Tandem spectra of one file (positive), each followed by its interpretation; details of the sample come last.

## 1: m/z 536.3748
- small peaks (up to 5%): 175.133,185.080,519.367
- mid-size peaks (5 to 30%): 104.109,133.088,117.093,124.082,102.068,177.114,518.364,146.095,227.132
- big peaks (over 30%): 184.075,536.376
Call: [M+H]+ of LPC 19:1, C27H54NO7P (rule-based lipid annotation). Double-bond position and branching are not determined. tR 19.4 min.
Peak assignments: 536.376: C27H55NO7P+ (precursor); 518.364: C27H53NO6P+; 175.133: C9H19O3+; 117.093: C6H13O2+; 104.109: C5H14NO+

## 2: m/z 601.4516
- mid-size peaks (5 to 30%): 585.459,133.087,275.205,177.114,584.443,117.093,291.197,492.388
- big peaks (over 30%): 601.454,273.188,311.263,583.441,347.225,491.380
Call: Formula only (level 4): ion C37H61O6+; adduct uncertain. tR 17.4 min.
Peak assignments: 601.454: C37H61O6+ (precursor); 583.441: C37H59O5+; 491.380: C30H51O5+; 347.225: C21H31O4+; 311.263: C19H35O3+; 291.197: C18H27O3+; 275.205: C18H27O2+; 273.188: C18H25O2+; 117.093: C6H13O2+

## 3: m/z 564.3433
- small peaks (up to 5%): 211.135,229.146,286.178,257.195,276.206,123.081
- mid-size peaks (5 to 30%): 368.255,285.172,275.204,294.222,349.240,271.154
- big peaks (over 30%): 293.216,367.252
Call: Ion C27H50NO11+, likely [M+NH4]+ of C27H46O11; structure open. tR 13.5 min.
Peak assignments: 367.252: C21H35O5+; 293.216: C18H29O3+; 285.172: C15H25O5+; 275.204: C18H27O2+; 271.154: C14H23O5+; 257.195: C18H25O+; 229.146: C12H21O4+; 211.135: C12H19O3+

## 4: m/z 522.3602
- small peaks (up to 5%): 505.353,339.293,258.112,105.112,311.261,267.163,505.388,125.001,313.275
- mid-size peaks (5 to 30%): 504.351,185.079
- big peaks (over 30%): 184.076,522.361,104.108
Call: lysophosphatidylcholine; LPC 18:1; C26H52NO7P; [M+H]+. The chain is known only by its carbons and double bonds. tR 17.8 min.
Peak assignments: 522.361: C26H53NO7P+ (precursor); 504.351: C26H51NO6P+; 104.108: C5H14NO+

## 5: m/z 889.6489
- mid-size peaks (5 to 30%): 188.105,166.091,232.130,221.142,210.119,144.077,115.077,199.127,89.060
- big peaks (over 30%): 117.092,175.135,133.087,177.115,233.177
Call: Ion C45H93O16+, likely [M+H]+ of C45H92O16; structure open. Class: Organooxygen compounds. tR 29.8 min.
Peak assignments: 175.135: C9H19O3+; 117.092: C6H13O2+; 115.077: C6H11O2+; 89.060: C4H9O2+
Candidates for C45H92O16 [M+H]+, with the chance of each: CC(O)COC(C)COC(C)COC(C)COC(C)COC(C)COC(C)COC(C)COC(C)COC(C)COC(C)COC(C)COC(C)COC(C)COC(C)CO, p=0.24; not listed, p=0.76

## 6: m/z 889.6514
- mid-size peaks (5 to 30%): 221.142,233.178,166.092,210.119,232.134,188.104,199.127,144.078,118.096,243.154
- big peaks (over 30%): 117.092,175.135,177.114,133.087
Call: Ion C45H93O16+, likely [M+H]+ of C45H92O16; structure open. Class: Organooxygen compounds. tR 19.1 min.
Peak assignments: 175.135: C9H19O3+; 117.092: C6H13O2+
Candidates for C45H92O16 [M+H]+, with the chance of each: CC(O)COC(C)COC(C)COC(C)COC(C)COC(C)COC(C)COC(C)COC(C)COC(C)COC(C)COC(C)COC(C)COC(C)COC(C)CO, p=0.36; not listed, p=0.64

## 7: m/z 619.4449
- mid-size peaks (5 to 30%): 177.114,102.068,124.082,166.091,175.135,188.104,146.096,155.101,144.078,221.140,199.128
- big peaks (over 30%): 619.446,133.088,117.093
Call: Ion C31H64NaO10+, likely [M+Na]+ of C31H64O10; structure open. tR 22.0 min.
Peak assignments: 619.446: C31H64NaO10+ (precursor); 175.135: C9H19O3+; 117.093: C6H13O2+

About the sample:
Organism: Nostoc calcicola
Mass spectrometer: impact
This injection: fraction: BB2
Dataset: Fractionation of strain 142 and 5
